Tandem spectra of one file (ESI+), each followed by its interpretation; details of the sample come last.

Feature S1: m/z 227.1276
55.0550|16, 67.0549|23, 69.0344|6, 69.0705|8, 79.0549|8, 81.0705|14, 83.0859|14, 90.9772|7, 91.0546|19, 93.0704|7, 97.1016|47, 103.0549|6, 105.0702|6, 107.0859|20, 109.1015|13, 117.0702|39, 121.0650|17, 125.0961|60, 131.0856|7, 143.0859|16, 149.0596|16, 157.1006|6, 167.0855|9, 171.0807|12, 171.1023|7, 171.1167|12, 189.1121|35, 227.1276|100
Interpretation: Assigned ions: 189.1121 C9H17O4+, 125.0961 C8H13O+, 117.0702 C9H9+, 107.0859 C8H11+, 97.1016 C7H13+, 67.0549 C5H7+. Composition C12H19O4+; not identified further. It comes off at 6.7 min.

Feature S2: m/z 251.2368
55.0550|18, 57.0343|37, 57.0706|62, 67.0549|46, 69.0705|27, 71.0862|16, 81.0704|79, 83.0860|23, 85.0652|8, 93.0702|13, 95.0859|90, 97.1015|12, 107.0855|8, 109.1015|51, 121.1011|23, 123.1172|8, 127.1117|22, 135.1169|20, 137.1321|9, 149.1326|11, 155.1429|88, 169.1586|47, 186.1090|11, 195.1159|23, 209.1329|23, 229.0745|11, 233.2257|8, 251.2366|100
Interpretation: Main product ions: 169.1586 C11H21O+, 155.1429 C10H19O+, 109.1015 C8H13+, 95.0859 C7H11+, 81.0704 C6H9+, 57.0706 C4H9+. Composition C17H31O+; not identified further. Likely class: Organooxygen compounds. It comes off at 6.8 min.

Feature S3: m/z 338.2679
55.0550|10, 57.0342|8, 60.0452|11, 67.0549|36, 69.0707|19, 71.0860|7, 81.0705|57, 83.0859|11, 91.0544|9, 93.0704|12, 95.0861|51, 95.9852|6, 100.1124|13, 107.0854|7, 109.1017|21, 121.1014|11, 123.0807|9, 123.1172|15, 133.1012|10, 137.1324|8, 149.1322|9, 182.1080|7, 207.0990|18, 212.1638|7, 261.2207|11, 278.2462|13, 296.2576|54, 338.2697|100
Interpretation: Fragments: 95.0861 C7H11+, 81.0705 C6H9+. Composition C20H36NO3+; not identified further. It comes off at 6.8 min.

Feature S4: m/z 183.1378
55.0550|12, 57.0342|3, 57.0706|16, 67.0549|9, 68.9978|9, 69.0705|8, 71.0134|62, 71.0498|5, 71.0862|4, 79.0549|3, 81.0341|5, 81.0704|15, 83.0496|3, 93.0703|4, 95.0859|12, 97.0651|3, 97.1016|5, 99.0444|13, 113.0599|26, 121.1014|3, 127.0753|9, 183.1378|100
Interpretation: Fragments: 113.0599 C6H9O2+, 71.0134 C3H3O2+. C11H19O2+; most likely C11H18O2 as [M+H]+. No structure assigned. It comes off at 6.8 min.
Structure candidates for C11H18O2 [M+H]+, most likely first: 2-hexyl-2,3-dihydropyran-4-one, CCCCCCC1CC(=O)C=CO1 (0.18); 4-hexyl-3-hydroxycyclopent-2-en-1-one, CCCCCCC1CC(=O)C=C1O (0.04); 3-methyl-2-pentyl-2,3-dihydropyran-4-one, CCCCCC1OC=CC(=O)C1C (0.04); 2-methyl-2-pentyl-3H-pyran-4-one, CCCCCC1(C)CC(=O)C=CO1 (0.04); none of these (0.70)

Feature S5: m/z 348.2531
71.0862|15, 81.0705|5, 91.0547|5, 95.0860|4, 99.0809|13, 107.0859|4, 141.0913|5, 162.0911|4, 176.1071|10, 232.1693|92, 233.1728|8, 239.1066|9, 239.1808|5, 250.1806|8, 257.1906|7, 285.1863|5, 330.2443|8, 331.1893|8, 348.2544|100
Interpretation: Peaks explained: 232.1693 C15H22NO+, 71.0862 C5H11+. Composition C21H34NO3+; not identified further. It comes off at 6.9 min.

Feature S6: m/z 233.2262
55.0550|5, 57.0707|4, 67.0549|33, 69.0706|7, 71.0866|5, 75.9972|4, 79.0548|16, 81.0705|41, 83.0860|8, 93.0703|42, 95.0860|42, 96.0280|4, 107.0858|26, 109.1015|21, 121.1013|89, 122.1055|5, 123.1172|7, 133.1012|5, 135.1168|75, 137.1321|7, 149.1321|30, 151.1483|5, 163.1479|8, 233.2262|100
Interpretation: Composition C17H29+; not identified further. It comes off at 7.1 min.

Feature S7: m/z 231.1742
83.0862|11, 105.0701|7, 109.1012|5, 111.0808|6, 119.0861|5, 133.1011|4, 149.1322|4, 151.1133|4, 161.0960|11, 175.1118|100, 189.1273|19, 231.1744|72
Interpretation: Fragment formulas: 189.1273 C13H17O+, 175.1118 C12H15O+, 161.0960 C11H13O+. Composition C16H23O+; not identified further. It comes off at 7.3 min.

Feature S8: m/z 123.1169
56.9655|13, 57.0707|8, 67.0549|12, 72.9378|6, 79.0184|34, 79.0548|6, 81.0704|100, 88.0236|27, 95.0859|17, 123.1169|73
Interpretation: Fragment formulas: 95.0859 C7H11+, 81.0704 C6H9+, 67.0549 C5H7+, 57.0707 C4H9+. Composition C9H15+; not identified further. It comes off at 7.5 min.

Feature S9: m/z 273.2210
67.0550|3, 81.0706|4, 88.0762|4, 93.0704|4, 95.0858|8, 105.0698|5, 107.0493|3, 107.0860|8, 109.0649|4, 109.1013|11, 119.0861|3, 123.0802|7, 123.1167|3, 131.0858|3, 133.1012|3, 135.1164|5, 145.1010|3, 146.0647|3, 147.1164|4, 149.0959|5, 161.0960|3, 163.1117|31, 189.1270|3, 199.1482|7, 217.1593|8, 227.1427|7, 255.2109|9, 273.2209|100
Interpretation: Peaks explained: 255.2109 C19H27+, 217.1593 C15H21O+, 163.1117 C11H15O+, 109.1013 C8H13+. Composition C19H29O+; not identified further. It comes off at 7.5 min.

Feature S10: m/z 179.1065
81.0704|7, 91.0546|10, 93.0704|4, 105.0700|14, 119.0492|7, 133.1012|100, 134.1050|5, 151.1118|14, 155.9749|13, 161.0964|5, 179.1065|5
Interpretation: Peaks explained: 151.1118 C10H15O+, 133.1012 C10H13+, 119.0492 C8H7O+, 105.0700 C8H9+, 91.0546 C7H7+, 81.0704 C6H9+. C11H15O2+; most likely C11H14O2 as [M+H]+. No structure assigned. It comes off at 7.5 min.

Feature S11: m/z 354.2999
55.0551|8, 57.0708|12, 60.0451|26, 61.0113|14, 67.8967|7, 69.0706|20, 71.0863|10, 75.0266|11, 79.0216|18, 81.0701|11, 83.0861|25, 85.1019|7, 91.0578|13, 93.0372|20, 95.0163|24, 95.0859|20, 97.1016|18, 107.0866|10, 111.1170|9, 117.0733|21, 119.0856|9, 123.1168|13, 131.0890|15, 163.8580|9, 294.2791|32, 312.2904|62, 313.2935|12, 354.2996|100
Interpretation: Assigned ions: 312.2904 C19H38NO2+, 294.2791 C19H36NO+, 60.0451 C2H6NO+. Composition C21H40NO3+; not identified further. It comes off at 7.5 min.

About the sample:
Acquired on: Q Exactive
Method: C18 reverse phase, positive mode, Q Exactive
Run type: blank
Study: ONR Primary - Stool and Plasma
Repository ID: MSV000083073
